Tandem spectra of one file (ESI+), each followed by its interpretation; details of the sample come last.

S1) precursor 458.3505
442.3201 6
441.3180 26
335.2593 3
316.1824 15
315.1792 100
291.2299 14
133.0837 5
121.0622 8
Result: C25H48NO6+; most likely C25H44O6 as [M+NH4]+. No structure assigned. tR 25.7 min.
Peak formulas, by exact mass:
  441.3180 C25H45O6+ (NH3 lost)
  315.1792 C16H27O6+
Candidates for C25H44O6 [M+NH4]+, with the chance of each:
  CCCCCCC(C)(C)c1ccc(OCCOCCOCCOCCOCCO)cc1: 0.26
  CCCCCCCCCc1ccc(OCCOCCOCCOCCOCCO)cc1: 0.11
  CCCCCC(C)(CC)c1ccc(OCCOCCOCCOCCOCCO)cc1: 0.04
  none of these: 0.59

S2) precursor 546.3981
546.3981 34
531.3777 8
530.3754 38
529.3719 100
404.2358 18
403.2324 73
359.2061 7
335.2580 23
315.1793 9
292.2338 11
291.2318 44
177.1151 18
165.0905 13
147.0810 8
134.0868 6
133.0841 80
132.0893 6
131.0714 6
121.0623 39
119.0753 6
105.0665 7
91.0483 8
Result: Ion formula C29H56NO8+; adduct and structure open. tR 25.8 min.
Peak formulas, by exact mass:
  546.3981 C29H56NO8+ precursor
  529.3719 C29H53O8+ (NH3 lost)
  403.2324 C20H35O8+
  359.2061 C18H31O7+
  315.1793 C16H27O6+
  291.2318 C19H31O2+
  165.0905 C10H13O2+
  147.0810 C10H11O+
  131.0714 C6H11O3+

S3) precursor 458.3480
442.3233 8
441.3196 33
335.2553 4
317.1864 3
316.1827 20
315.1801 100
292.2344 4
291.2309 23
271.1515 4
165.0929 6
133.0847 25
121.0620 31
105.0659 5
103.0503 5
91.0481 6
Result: C25H48NO6+; most likely C25H44O6 as [M+NH4]+. No structure assigned. tR 26.0 min.
Peak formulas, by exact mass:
  441.3196 C25H45O6+ (NH3 lost)
  315.1801 C16H27O6+
  271.1515 C14H23O5+
  165.0929 C10H13O2+
Candidates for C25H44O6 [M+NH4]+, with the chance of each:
  CCCCCCC(C)(C)c1ccc(OCCOCCOCCOCCOCCO)cc1: 0.26
  CCCCCCCCCc1ccc(OCCOCCOCCOCCOCCO)cc1: 0.11
  CCCCCC(C)(CC)c1ccc(OCCOCCOCCOCCOCCO)cc1: 0.04
  none of these: 0.59

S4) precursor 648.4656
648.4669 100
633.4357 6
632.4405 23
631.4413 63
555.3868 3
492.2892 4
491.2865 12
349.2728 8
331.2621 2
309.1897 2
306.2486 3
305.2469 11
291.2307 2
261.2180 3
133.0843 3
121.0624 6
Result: Ion formula C34H66NO10+; adduct and structure open. tR 26.4 min.
Peak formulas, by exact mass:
  648.4669 C34H66NO10+ precursor
  632.4405 C33H62NO10+ (CH4 lost)
  631.4413 C34H63O10+ (NH3 lost)
  555.3868 C31H55O8+ (C3H11NO2 lost)
  491.2865 C24H43O10+
  349.2728 C22H37O3+
  305.2469 C20H33O2+

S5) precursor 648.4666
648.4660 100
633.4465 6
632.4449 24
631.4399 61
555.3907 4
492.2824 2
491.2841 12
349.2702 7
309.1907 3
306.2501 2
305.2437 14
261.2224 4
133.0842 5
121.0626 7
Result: Ion formula C34H66NO10+; adduct and structure open. tR 26.4 min.
Peak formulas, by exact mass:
  648.4660 C34H66NO10+ precursor
  631.4399 C34H63O10+ (NH3 lost)
  555.3907 C31H55O8+ (C3H11NO2 lost)
  492.2824 C23H42NO10+
  491.2841 C24H43O10+
  349.2702 C22H37O3+
  309.1907 C14H29O7+
  261.2224 C18H29O+

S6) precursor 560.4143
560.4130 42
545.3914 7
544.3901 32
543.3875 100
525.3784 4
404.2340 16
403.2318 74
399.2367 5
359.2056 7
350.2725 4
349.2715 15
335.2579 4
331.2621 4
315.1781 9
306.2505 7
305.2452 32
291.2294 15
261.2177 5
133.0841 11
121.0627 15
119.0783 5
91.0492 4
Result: C30H58NO8+; most likely C30H54O8 as [M+NH4]+. No structure assigned. tR 26.6 min.
Peak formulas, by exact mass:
  560.4130 C30H58NO8+ precursor
  543.3875 C30H55O8+ (NH3 lost)
  525.3784 C30H53O7+ (H2O + NH3 lost)
  403.2318 C20H35O8+
  359.2056 C18H31O7+
  315.1781 C16H27O6+
  305.2452 C20H33O2+
  291.2294 C19H31O2+

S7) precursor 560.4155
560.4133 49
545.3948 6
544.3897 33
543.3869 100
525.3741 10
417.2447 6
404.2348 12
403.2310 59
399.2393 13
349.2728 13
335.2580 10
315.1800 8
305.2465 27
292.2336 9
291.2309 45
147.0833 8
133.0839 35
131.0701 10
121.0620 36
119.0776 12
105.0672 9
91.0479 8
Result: Ion formula C30H58NO8+; adduct and structure open. tR 26.9 min.
Peak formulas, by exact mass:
  560.4133 C30H58NO8+ precursor
  543.3869 C30H55O8+ (NH3 lost)
  525.3741 C30H53O7+ (H2O + NH3 lost)
  417.2447 C21H37O8+
  403.2310 C20H35O8+
  315.1800 C16H27O6+
  305.2465 C20H33O2+
  291.2309 C19H31O2+
  131.0701 C6H11O3+

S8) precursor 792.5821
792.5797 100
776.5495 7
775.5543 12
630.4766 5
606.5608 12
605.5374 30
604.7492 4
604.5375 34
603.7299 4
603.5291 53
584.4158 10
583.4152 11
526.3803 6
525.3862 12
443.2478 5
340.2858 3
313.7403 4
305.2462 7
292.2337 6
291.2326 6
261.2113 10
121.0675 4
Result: Formula only (level 4): ion C42H83NO10P+; adduct uncertain. tR 30.1 min.
Peak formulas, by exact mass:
  792.5797 C42H83NO10P+ precursor
  776.5495 C41H79NO10P+ (CH4 lost)
  775.5543 C42H80O10P+ (NH3 lost)
  606.5608 C35H77NO4P+
  340.2858 C20H38NO3+
  305.2462 C20H33O2+
  291.2326 C19H31O2+

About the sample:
The study covers: Salinispora, Pseudomonas stutzeri, Pseudomonas plecoglossicida, Bacillus velezensis
Mass spectrometer: micrOTOF-Q II
Preparation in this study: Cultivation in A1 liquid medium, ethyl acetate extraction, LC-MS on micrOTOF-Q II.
Material: culture extract
Medium: A1 liquid medium
Extract: ethyl acetate
Project: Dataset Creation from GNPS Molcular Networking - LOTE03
